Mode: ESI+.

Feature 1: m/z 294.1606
#1 {91.054, 100} [C7H7+]
#2 {103.039, 2}
#3 {115.112, 14}
#4 {117.091, 6}
#5 {161.095, 2}
#6 {163.087, 8} [C9H11N2O+]
#7 {173.154, 14}
#8 {202.098, 4} [C11H12N3O+ (C7H8 lost)]
#9 {203.106, 7}
#10 {211.123, 6} [C14H15N2+ (C4H5NO lost)]
#11 {235.123, 3}
#12 {249.207, 12}
#13 {252.149, 2}
#14 {253.134, 87} [C16H17N2O+ (C2H3N lost)]
#15 {276.165, 2}
#16 {276.201, 2}
#17 {277.133, 4}
#18 {294.161, 11} [C18H20N3O+ (precursor)]
Call: The ion is C18H20N3O+. tR 480 s.

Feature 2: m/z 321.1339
#1 {81.070, 3} [C6H9+]
#2 {93.070, 2}
#3 {95.086, 3}
#4 {107.086, 3}
#5 {109.101, 3}
#6 {121.101, 2}
#7 {133.101, 2}
#8 {159.044, 4} [C10H7O2+]
#9 {177.055, 7} [C10H9O3+]
#10 {195.065, 5} [C10H11O4+]
#11 {207.066, 100} [C11H11O4+]
#12 {275.128, 14} [C16H19O4+ (CH2O2 lost)]
#13 {285.113, 4} [C17H17O4+ (2 H2O lost)]
#14 {285.185, 2}
#15 {303.124, 4} [C17H19O5+ (H2O lost)]
#16 {303.160, 2}
#17 {303.196, 3}
#18 {321.134, 22} [C17H21O6+ (precursor)]
Call: C17H20O6, [M+H]+: mycophenolic acid or an isomer (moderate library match). COc1c(C)c2c(c(O)c1CC=C(C)CCC(=O)O)C(=O)OC2. Compound class: Isocoumarans. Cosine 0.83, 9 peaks. tR 493 s.

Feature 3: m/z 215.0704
#1 {81.034, 1}
#2 {81.070, 2}
#3 {95.049, 1}
#4 {95.086, 2}
#5 {105.034, 22} [C7H5O+]
#6 {109.101, 1}
#7 {137.023, 100} [C7H5O3+ (C6H6 lost)]
#8 {159.117, 1}
#9 {173.096, 1}
#10 {215.070, 61} [C13H11O3+ (precursor)]
Call: The ion is C13H11O3+. Likely class: Benzene and substituted derivatives. tR 513 s.

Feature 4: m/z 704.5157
#1 {83.086, 1}
#2 {87.044, 6} [C4H7O2+]
#3 {89.060, 100} [C4H9O2+]
#4 {101.060, 2}
#5 {103.075, 3}
#6 {107.070, 2}
#7 {115.075, 2}
#8 {117.055, 1}
#9 {117.091, 10} [C6H13O2+]
#10 {129.091, 2}
#11 {130.086, 2}
#12 {131.071, 1}
#13 {133.086, 3}
#14 {147.102, 33} [C7H15O3+]
#15 {161.118, 1}
#16 {175.133, 4}
#17 {205.144, 11} [C10H21O4+]
#18 {233.176, 1}
Call: C34H74NO13+; most likely C34H70O13 as [M+NH4]+. No structure assigned. Likely class: Organooxygen compounds. tR 543 s.

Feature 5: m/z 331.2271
#1 {81.070, 12} [C6H9+]
#2 {93.070, 13} [C7H9+]
#3 {95.086, 15} [C7H11+]
#4 {107.086, 15} [C8H11+]
#5 {119.086, 16} [C9H11+]
#6 {121.065, 100} [C8H9O+]
#7 {121.101, 11} [C9H13+]
#8 {133.101, 12}
#9 {135.081, 23} [C9H11O+]
#10 {135.117, 93} [C10H15+]
#11 {147.081, 26} [C10H11O+]
#12 {147.117, 50} [C11H15+]
#13 {149.133, 13} [C11H17+]
#14 {161.096, 11} [C11H13O+]
#15 {161.133, 42} [C12H17+]
#16 {173.096, 26} [C12H13O+]
#17 {269.190, 73} [C19H25O+ (C2H6O2 lost)]
#18 {295.206, 21} [C21H27O+ (2 H2O lost)]
Call: C21H31O3+; most likely C21H30O3 as [M+H]+. No structure assigned. Likely class: Steroids and steroid derivatives. tR 462 s.
Candidates for C21H30O3 [M+H]+, with the chance of each: CC(O)(O)C1CCC2C3CC=C4CC(=O)C=CC4(C)C3CCC21C 0.05; CC(O)C1(O)CCC2C3CCC4=CC(=O)C=CC4(C)C3CCC21C (in silico) 0.03; COc1ccc2c(c1)CCC1C2CCC2(C)C1CCC2(O)C(C)O 0.03; other 0.89

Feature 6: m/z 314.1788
#1 {81.070, 6} [C6H9+]
#2 {85.029, 9} [C4H5O2+]
#3 {93.070, 3}
#4 {95.086, 4} [C7H11+]
#5 {99.044, 5} [C5H7O2+]
#6 {107.086, 3} [C8H11+]
#7 {109.101, 3} [C8H13+]
#8 {121.101, 3} [C9H13+]
#9 {128.144, 68} [C8H18N+]
#10 {137.060, 4} [C8H9O2+]
#11 {138.063, 3}
#12 {146.060, 3} [C9H8NO+]
#13 {188.038, 11} [C7H10NO3S+]
#14 {278.186, 4}
#15 {278.247, 3}
#16 {296.168, 3} [C16H26NO2S+ (H2O lost)]
#17 {296.259, 19}
#18 {314.179, 100} [C16H28NO3S+ (precursor)]
Call: C16H28NO3S+; most likely C16H27NO3S as [M+H]+. No structure assigned. tR 533 s.

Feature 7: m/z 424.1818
#1 {81.070, 9} [C6H9+]
#2 {85.065, 5} [C5H9O+]
#3 {87.044, 8} [C4H7O2+]
#4 {89.023, 52} [C3H5O3+]
#5 {89.060, 2}
#6 {97.065, 3}
#7 {99.081, 13} [C6H11O+]
#8 {101.096, 4}
#9 {115.076, 12} [C6H11O2+]
#10 {117.091, 6} [C6H13O2+]
#11 {129.055, 100} [C6H9O3+]
#12 {129.091, 3}
#13 {133.050, 4} [C5H9O4+]
#14 {157.123, 36} [C9H17O2+]
#15 {173.081, 11} [C8H13O4+]
#16 {175.133, 3}
#17 {215.164, 2}
#18 {407.300, 3}
Call: C17H30NO11+; most likely C17H26O11 as [M+NH4]+. No structure assigned. Likely class: Carboxylic acids and derivatives. tR 550 s.
Candidates for C17H26O11 [M+NH4]+, with the chance of each: C=CCOC(=O)OCCOCCOC(=O)OCCOCCOC(=O)OCC=C (in silico) 0.14; other 0.86

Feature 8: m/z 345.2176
#1 {81.070, 6} [C6H9+]
#2 {95.086, 6} [C7H11+]
#3 {146.060, 20} [C9H8NO+]
#4 {147.055, 24} [C8H7N2O+]
#5 {161.071, 6} [C9H9N2O+]
#6 {172.039, 5} [C10H6NO2+]
#7 {205.061, 7} [C10H9N2O3+]
#8 {206.069, 12} [C10H10N2O3+•]
#9 {207.077, 6} [C10H11N2O3+]
#10 {216.066, 5} [C12H10NO3+]
#11 {219.077, 15} [C11H11N2O3+]
#12 {270.243, 11}
#13 {284.201, 24} [C19H26NO+ (CH3NO2 lost)]
#14 {284.224, 16}
#15 {285.197, 100} [C18H25N2O+ (C2H4O2 lost)]
#16 {304.163, 6}
#17 {327.200, 6}
#18 {345.217, 94} [C20H29N2O3+ (precursor)]
Call: C20H29N2O3+; most likely C20H28N2O3 as [M+H]+. No structure assigned. tR 550 s.

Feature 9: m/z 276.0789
#1 {91.054, 2}
#2 {93.070, 5} [C7H9+]
#3 {103.054, 2}
#4 {106.086, 1}
#5 {121.065, 64} [C8H9O+]
#6 {138.995, 100} [C7H4ClO+]
#7 {149.060, 1}
#8 {258.153, 1}
#9 {276.079, 14} [C15H15ClNO2+ (precursor)]
Call: The ion is C15H15ClNO2+. Likely class: Benzene and substituted derivatives. tR 463 s.

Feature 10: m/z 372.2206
#1 {81.070, 11} [C6H9+]
#2 {83.086, 21} [C6H11+]
#3 {91.054, 10} [C7H7+]
#4 {95.086, 15} [C7H11+]
#5 {97.101, 19} [C7H13+]
#6 {107.049, 55} [C7H7O+]
#7 {111.117, 9} [C8H15+]
#8 {121.065, 18} [C8H9O+]
#9 {133.065, 15} [C9H9O+]
#10 {147.081, 20} [C10H11O+]
#11 {161.096, 16} [C11H13O+]
#12 {171.011, 16} [C7H7O3S+]
#13 {185.027, 39} [C8H9O3S+]
#14 {197.027, 10} [C9H9O3S+]
#15 {199.042, 15} [C9H11O3S+]
#16 {216.123, 11} [C10H18NO4+]
#17 {337.184, 54} [C19H29O3S+ (H2O + NH3 lost)]
#18 {355.194, 100} [C19H31O4S+ (NH3 lost)]
Call: The ion is C19H34NO4S+. tR 521 s.

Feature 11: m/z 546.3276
#1 {87.044, 19} [C4H7O2+]
#2 {89.060, 10} [C4H9O2+]
#3 {97.101, 41} [C7H13+]
#4 {103.039, 39} [C4H7O3+]
#5 {111.117, 6} [C8H15+]
#6 {121.065, 13} [C8H9O+]
#7 {121.101, 6} [C9H13+]
#8 {131.070, 12} [C6H11O3+]
#9 {133.086, 8}
#10 {135.081, 8} [C9H11O+]
#11 {139.112, 12} [C9H15O+]
#12 {147.045, 7} [C9H7O2+]
#13 {157.123, 9} [C9H17O2+]
#14 {165.055, 8} [C9H9O3+]
#15 {259.170, 6} [C17H23O2+]
#16 {465.286, 7} [C26H41O7+ (CH7NO3 lost)]
#17 {493.280, 15} [C27H41O8+ (2 H2O + NH3 lost)]
#18 {511.291, 100} [C27H43O9+ (H2O + NH3 lost)]
Call: C27H48NO10+; most likely C27H44O10 as [M+NH4]+. No structure assigned. tR 537 s.

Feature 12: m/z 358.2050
#1 {81.070, 8} [C6H9+]
#2 {83.086, 8} [C6H11+]
#3 {95.086, 8} [C7H11+]
#4 {97.101, 6} [C7H13+]
#5 {103.039, 6} [C4H7O3+]
#6 {107.049, 45} [C7H7O+]
#7 {109.101, 6} [C8H13+]
#8 {121.065, 19} [C8H9O+]
#9 {133.065, 7} [C9H9O+]
#10 {147.081, 13} [C10H11O+]
#11 {158.977, 14}
#12 {161.096, 7} [C11H13O+]
#13 {171.011, 5} [C7H7O3S+]
#14 {185.027, 18} [C8H9O3S+]
#15 {256.004, 19}
#16 {323.168, 100} [C18H27O3S+ (H2O + NH3 lost)]
#17 {341.178, 20} [C18H29O4S+ (NH3 lost)]
#18 {358.201, 4} [C18H32NO4S+ (precursor)]
Call: The ion is C18H32NO4S+. tR 490 s.

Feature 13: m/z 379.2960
#1 {81.070, 15} [C6H9+]
#2 {95.086, 9} [C7H11+]
#3 {109.101, 9} [C8H13+]
#4 {123.117, 6} [C9H15+]
#5 {147.081, 13} [C10H11O+]
#6 {151.076, 7} [C9H11O2+]
#7 {163.076, 9} [C10H11O2+]
#8 {171.117, 6} [C13H15+]
#9 {175.076, 11} [C11H11O2+]
#10 {175.112, 6} [C12H15O+]
#11 {227.180, 7}
#12 {245.190, 14} [C17H25O+]
#13 {255.175, 8}
#14 {273.185, 12}
#15 {290.212, 11} [C18H28NO2+ (C4H11NO lost)]
#16 {344.259, 49} [C22H34NO2+ (H2O + NH3 lost)]
#17 {361.285, 100} [C22H37N2O2+ (H2O lost)]
#18 {379.297, 27} [C22H39N2O3+ (precursor)]
Call: C22H39N2O3+; most likely C22H38N2O3 as [M+H]+. No structure assigned. tR 538 s.

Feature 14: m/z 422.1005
#1 {230.037, 2}
#2 {258.032, 17}
#3 {286.027, 100} [C15H9ClNO3+]
#4 {314.058, 1} [C17H13ClNO3+]
#5 {318.053, 27} [C16H13ClNO4+]
#6 {346.085, 6} [C18H17ClNO4+ (C2H4O3 lost)]
#7 {376.058, 8} [C18H15ClNO6+ (C2H6O lost)]
#8 {422.101, 16} [C20H21ClNO7+ (precursor)]
Call: Putatively O-Des[2-aminoethyl]-O-carboxymethyl dehydroamlodipine (C20H20ClNO7, [M+H]+): CCOC(=O)c1c(COCC(=O)O)nc(C)c(C(=O)OC)c1-c1ccccc1Cl. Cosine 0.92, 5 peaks. tR 509 s.

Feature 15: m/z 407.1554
#1 {81.070, 36} [C6H9+]
#2 {87.044, 15} [C4H7O2+]
#3 {89.024, 82} [C3H5O3+]
#4 {93.070, 12} [C7H9+]
#5 {95.086, 16} [C7H11+]
#6 {97.065, 10} [C6H9O+]
#7 {99.081, 29} [C6H11O+]
#8 {105.070, 11} [C8H9+]
#9 {107.086, 16} [C8H11+]
#10 {109.101, 14} [C8H13+]
#11 {114.092, 13}
#12 {115.076, 32} [C6H11O2+]
#13 {117.091, 12} [C6H13O2+]
#14 {119.086, 12} [C9H11+]
#15 {121.101, 13} [C9H13+]
#16 {129.055, 100} [C6H9O3+]
#17 {133.101, 11}
#18 {157.123, 58} [C9H17O2+]
Call: Best ion formula, uncertain: C17H27O11+. tR 551 s.
Candidates for C17H26O11 [M+H]+, with the chance of each: C=CCOC(=O)OCCOCCOC(=O)OCCOCCOC(=O)OCC=C (in silico) 0.12; other 0.88

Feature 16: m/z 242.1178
#1 {81.070, 2}
#2 {91.054, 1}
#3 {95.049, 5} [C6H7O+]
#4 {95.086, 3}
#5 {105.034, 100} [C7H5O+]
#6 {106.065, 48} [C7H8N+]
#7 {109.101, 2}
#8 {122.105, 1}
#9 {159.081, 4} [C11H11O+ (C4H5NO lost)]
#10 {164.071, 7} [C9H10NO2+ (C6H6 lost)]
#11 {182.191, 1}
#12 {184.076, 2}
#13 {196.206, 1}
#14 {201.091, 23} [C13H13O2+ (C2H3N lost)]
#15 {210.092, 6} [C14H12NO+ (CH4O lost)]
#16 {214.217, 9}
#17 {224.201, 3}
#18 {242.118, 81} [C15H16NO2+ (precursor)]
Call: C15H16NO2+; most likely C15H15NO2 as [M+H]+. No structure assigned. tR 544 s.
Candidates for C15H15NO2 [M+H]+, with the chance of each: (7-methoxy-6,7-dihydro-5H-pyrrolizin-3-yl)-phenylmethanone, COC1CCn2c(C(=O)c3ccccc3)ccc21 (in silico) 0.08; N-[4-(methoxymethyl)phenyl]benzamide, COCc1ccc(NC(=O)c2ccccc2)cc1 0.04; other 0.88

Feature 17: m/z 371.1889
#1 {81.070, 15} [C6H9+]
#2 {95.086, 17} [C7H11+]
#3 {97.101, 20} [C7H13+]
#4 {117.070, 14} [C9H9+]
#5 {121.101, 16} [C9H13+]
#6 {131.086, 20} [C10H11+]
#7 {139.112, 14} [C9H15O+]
#8 {145.101, 26} [C11H13+]
#9 {157.123, 18} [C9H17O2+]
#10 {158.126, 16}
#11 {159.117, 16} [C12H15+]
#12 {171.011, 56} [C7H7O3S+]
#13 {185.027, 100} [C8H9O3S+]
#14 {199.043, 50} [C9H11O3S+]
#15 {213.058, 33} [C10H13O3S+]
#16 {227.074, 17} [C11H15O3S+]
#17 {336.189, 82}
#18 {357.174, 62} [C18H29O5S+ (CH2 lost)]
Call: C19H31O5S+; most likely C19H30O5S as [M+H]+. No structure assigned. Likely class: Benzene and substituted derivatives. tR 525 s.

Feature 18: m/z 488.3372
#1 {100.076, 5} [C5H10NO+]
#2 {110.060, 3}
#3 {119.086, 2}
#4 {121.065, 8} [C8H9O+]
#5 {135.080, 2}
#6 {147.080, 3}
#7 {161.096, 6} [C11H13O+]
#8 {161.133, 21} [C12H17+]
#9 {165.091, 3}
#10 {178.123, 3}
#11 {253.195, 4}
#12 {271.206, 50} [C19H27O+]
#13 {381.279, 25} [C26H37O2+]
#14 {399.290, 3}
#15 {410.306, 26} [C27H40NO2+ (C2H6O3 lost)]
#16 {428.316, 100} [C27H42NO3+ (C2H4O2 lost)]
#17 {470.328, 8} [C29H44NO4+ (H2O lost)]
#18 {488.338, 60} [C29H46NO5+ (precursor)]
Call: The ion is C29H46NO5+. Likely class: Steroids and steroid derivatives. tR 546 s.

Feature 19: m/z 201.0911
#1 {81.070, 1}
#2 {93.070, 1}
#3 {95.086, 1}
#4 {105.070, 1}
#5 {107.086, 1}
#6 {109.101, 1}
#7 {117.070, 1}
#8 {119.086, 1}
#9 {131.086, 2}
#10 {133.101, 1}
#11 {144.057, 14} [C10H8O+•]
#12 {145.101, 6} [C11H13+ (C2O2 lost)]
#13 {159.081, 66} [C11H11O+ (C2H2O lost)]
#14 {159.116, 2}
#15 {173.133, 1}
#16 {183.083, 1}
#17 {201.091, 100} [C13H13O2+ (precursor)]
Call: The ion is C13H13O2+. Likely class: Naphthalenes. tR 545 s.

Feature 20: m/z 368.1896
#1 {79.055, 3}
#2 {81.070, 3}
#3 {91.054, 3}
#4 {93.070, 3}
#5 {95.086, 3}
#6 {103.039, 3}
#7 {105.070, 3}
#8 {107.086, 3}
#9 {116.071, 5} [C5H10NO2+]
#10 {119.086, 2}
#11 {121.101, 3}
#12 {132.012, 14} [C4H6NO2S+]
#13 {135.081, 52} [C9H11O+]
#14 {191.107, 3}
#15 {237.113, 100} [C13H17O4+]
#16 {308.168, 10} [C17H26NO2S+ (C2H4O2 lost)]
#17 {322.184, 8} [C18H28NO2S+ (CH2O2 lost)]
#18 {368.189, 17} [C19H30NO4S+ (precursor)]
Call: C19H30NO4S+; most likely C19H29NO4S as [M+H]+. No structure assigned. tR 501 s.

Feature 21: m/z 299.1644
#1 {81.070, 10} [C6H9+]
#2 {93.070, 11} [C7H9+]
#3 {95.086, 11} [C7H11+]
#4 {105.070, 8} [C8H9+]
#5 {107.049, 10} [C7H7O+]
#6 {107.086, 37} [C8H11+]
#7 {109.101, 11} [C8H13+]
#8 {133.065, 17} [C9H9O+]
#9 {133.101, 28}
#10 {145.065, 17} [C10H9O+]
#11 {147.081, 12} [C10H11O+]
#12 {157.065, 8} [C11H9O+]
#13 {159.081, 42} [C11H11O+]
#14 {161.096, 9} [C11H13O+]
#15 {179.107, 25} [C11H15O2+]
#16 {253.159, 76} [C18H21O+ (CH2O2 lost)]
#17 {281.154, 32} [C19H21O2+ (H2O lost)]
#18 {299.165, 100} [C19H23O3+ (precursor)]
Call: The ion is C19H23O3+. Likely class: Steroids and steroid derivatives. tR 466 s.
Candidates for C19H22O3 [M+H]+, with the chance of each: CC12CCC3c4ccc(O)cc4CCC3C1CC=C2C(=O)O 0.09; CC12C=CC(=O)C=C1C1CC1C1C2CCC2(C)C(=O)OCC12 0.04; other 0.87

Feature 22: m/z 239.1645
#1 {81.070, 6} [C6H9+]
#2 {95.086, 10} [C7H11+]
#3 {105.070, 13} [C8H9+]
#4 {107.086, 6} [C8H11+]
#5 {109.101, 6} [C8H13+]
#6 {119.086, 20} [C9H11+]
#7 {121.101, 5}
#8 {123.081, 6} [C8H11O+]
#9 {133.101, 11}
#10 {147.117, 7} [C11H15+ (C3H8O3 lost)]
#11 {151.076, 17} [C9H11O2+ (C5H12O lost)]
#12 {161.133, 6}
#13 {165.091, 7} [C10H13O2+ (C4H10O lost)]
#14 {175.148, 35} [C13H19+ (CH2O2 + H2O lost)]
#15 {193.159, 64} [C13H21O+ (CH2O2 lost)]
#16 {203.143, 11} [C14H19O+ (2 H2O lost)]
#17 {221.154, 100} [C14H21O2+ (H2O lost)]
#18 {239.165, 9} [C14H23O3+ (precursor)]
Call: C14H22O3, seen as [M+H]+. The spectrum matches 3,4-Dimethyl-5-pentyl-2-furanpropanoic acid, CCCCCc1oc(CCC(=O)O)c(C)c1C (MSI level 2). Belongs to Lipids and lipid-like molecules > Fatty Acyls. tR 504 s.

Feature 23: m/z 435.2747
#1 {81.069, 6}
#2 {93.068, 4}
#3 {95.084, 6}
#4 {107.084, 6}
#5 {121.099, 5}
#6 {163.148, 5} [C12H19+]
#7 {181.050, 4} [C9H9O4+]
#8 {195.065, 17} [C10H11O4+]
#9 {209.081, 10} [C11H13O4+]
#10 {223.097, 13} [C12H15O4+]
#11 {237.112, 12} [C13H17O4+]
#12 {249.112, 4} [C14H17O4+]
#13 {251.127, 6} [C14H19O4+]
#14 {291.159, 12} [C17H23O4+]
#15 {399.253, 9} [C25H35O4+ (2 H2O lost)]
#16 {412.125, 6}
#17 {417.264, 71} [C25H37O5+ (H2O lost)]
#18 {435.275, 100} [C25H39O6+ (precursor)]
Call: The ion is C25H39O6+. tR 532 s.

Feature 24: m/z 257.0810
#1 {81.070, 1}
#2 {91.054, 2}
#3 {95.086, 2}
#4 {103.054, 5} [C8H7+]
#5 {107.049, 1} [C7H7O+]
#6 {131.049, 32} [C9H7O+]
#7 {133.101, 1}
#8 {151.039, 2} [C8H7O3+]
#9 {153.018, 47} [C7H5O4+]
#10 {161.133, 1}
#11 {171.029, 3}
#12 {173.060, 3} [C11H9O2+ (C4H4O2 lost)]
#13 {179.034, 1} [C9H7O4+ (C6H6 lost)]
#14 {191.070, 1} [C11H11O3+ (C4H2O lost)]
#15 {197.134, 1}
#16 {211.149, 1}
#17 {215.071, 2} [C13H11O3+ (C2H2O lost)]
#18 {257.081, 100} [C15H13O4+ (precursor)]
Call: C15H12O4, seen as [M+H]+. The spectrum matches Pinocembrin, c1(C2CC(=O)c3c(O)cc(O)cc3O2)ccccc1 (MSI level 2). Isomers are not excluded. (Phenylpropanoids and polyketides > Flavonoids). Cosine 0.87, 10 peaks. tR 541 s.

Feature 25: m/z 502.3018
#1 {87.044, 11} [C4H7O2+]
#2 {89.060, 5} [C4H9O2+]
#3 {97.065, 5} [C6H9O+]
#4 {97.101, 29} [C7H13+]
#5 {103.039, 21} [C4H7O3+]
#6 {111.117, 6} [C8H15+]
#7 {121.065, 7} [C8H9O+]
#8 {121.101, 6} [C9H13+]
#9 {135.080, 6} [C9H11O+]
#10 {139.112, 13} [C9H15O+]
#11 {157.123, 10} [C9H17O2+]
#12 {165.055, 5} [C9H9O3+]
#13 {223.097, 5} [C12H15O4+]
#14 {335.222, 4} [C20H31O4+]
#15 {392.150, 4}
#16 {421.259, 7} [C24H37O6+ (CH7NO3 lost)]
#17 {449.253, 15} [C25H37O7+ (2 H2O + NH3 lost)]
#18 {467.264, 100} [C25H39O8+ (H2O + NH3 lost)]
Call: C25H44NO9+; most likely C25H40O9 as [M+NH4]+. No structure assigned. tR 536 s.

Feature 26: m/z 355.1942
#1 {81.070, 49} [C6H9+]
#2 {83.086, 49} [C6H11+]
#3 {91.054, 41} [C7H7+]
#4 {93.070, 27} [C7H9+]
#5 {95.086, 49} [C7H11+]
#6 {97.101, 44} [C7H13+]
#7 {105.070, 31} [C8H9+]
#8 {107.049, 75} [C7H7O+]
#9 {107.086, 29} [C8H11+]
#10 {109.101, 33} [C8H13+]
#11 {119.086, 27} [C9H11+]
#12 {121.065, 28} [C8H9O+]
#13 {133.065, 32} [C9H9O+]
#14 {147.081, 37} [C10H11O+]
#15 {185.027, 100} [C8H9O3S+]
#16 {314.179, 32}
#17 {337.183, 37} [C19H29O3S+ (H2O lost)]
#18 {355.194, 56} [C19H31O4S+ (precursor)]
Call: Best ion formula, uncertain: C19H31O4S+. tR 523 s.

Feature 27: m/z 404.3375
#1 {81.070, 3} [C6H9+]
#2 {83.086, 2} [C6H11+]
#3 {88.076, 59} [C4H10NO+]
#4 {93.070, 1}
#5 {95.086, 3} [C7H11+]
#6 {97.101, 2} [C7H13+]
#7 {106.086, 100} [C4H12NO2+]
#8 {107.085, 2} [C8H11+]
#9 {109.101, 2} [C8H13+]
#10 {119.086, 2}
#11 {121.101, 2}
#12 {123.117, 2} [C9H15+]
#13 {133.102, 1}
#14 {147.117, 1} [C11H15+]
#15 {325.274, 7}
#16 {368.317, 33} [C22H42NO3+ (2 H2O lost)]
#17 {386.327, 36} [C22H44NO4+ (H2O lost)]
#18 {404.337, 9} [C22H46NO5+ (precursor)]
Call: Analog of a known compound (CC(CCC(=O)N(CCO)CCO)C1CCC2C3CCC4CC(O)CCC4(C)C3CC(O)C12C); mass difference -76.0313, -C6H4. 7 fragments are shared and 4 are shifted. Likely C22H45NO5, observed as [M+H]+. The link is tentative. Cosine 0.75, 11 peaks. tR 548 s.

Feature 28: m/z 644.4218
#1 {85.065, 1}
#2 {87.044, 8} [C4H7O2+]
#3 {89.060, 2}
#4 {101.096, 1}
#5 {103.075, 19} [C5H11O2+]
#6 {115.075, 2}
#7 {117.091, 11} [C6H13O2+]
#8 {131.070, 100} [C6H11O3+]
#9 {145.086, 1}
#10 {175.133, 5} [C9H19O3+]
#11 {189.112, 5} [C9H17O4+]
#12 {219.159, 1}
#13 {233.175, 1}
#14 {247.154, 2}
#15 {447.349, 1}
Call: C30H62NO13+; most likely C30H58O13 as [M+NH4]+. No structure assigned. Likely class: Carboxylic acids and derivatives. tR 546 s.

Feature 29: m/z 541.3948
#1 {81.070, 30} [C6H9+]
#2 {83.086, 13} [C6H11+]
#3 {85.065, 38} [C5H9O+]
#4 {87.044, 10} [C4H7O2+]
#5 {97.065, 17} [C6H9O+]
#6 {99.081, 100} [C6H11O+]
#7 {113.060, 9} [C6H9O2+]
#8 {115.076, 28} [C6H11O2+]
#9 {117.091, 67} [C6H13O2+]
#10 {127.112, 13} [C8H15O+]
#11 {143.107, 17} [C8H15O2+]
#12 {155.107, 20} [C9H15O2+]
#13 {157.123, 37} [C9H17O2+]
#14 {175.133, 22} [C9H19O3+]
#15 {215.164, 15} [C12H23O3+]
#16 {228.986, 18}
#17 {229.990, 8}
#18 {233.175, 9} [C12H25O4+]
Call: C27H57O10+; most likely C27H56O10 as [M+H]+. No structure assigned. tR 518 s.

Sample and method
Source given for the study: environmental samples
Acquired on: Q Exactive
Material: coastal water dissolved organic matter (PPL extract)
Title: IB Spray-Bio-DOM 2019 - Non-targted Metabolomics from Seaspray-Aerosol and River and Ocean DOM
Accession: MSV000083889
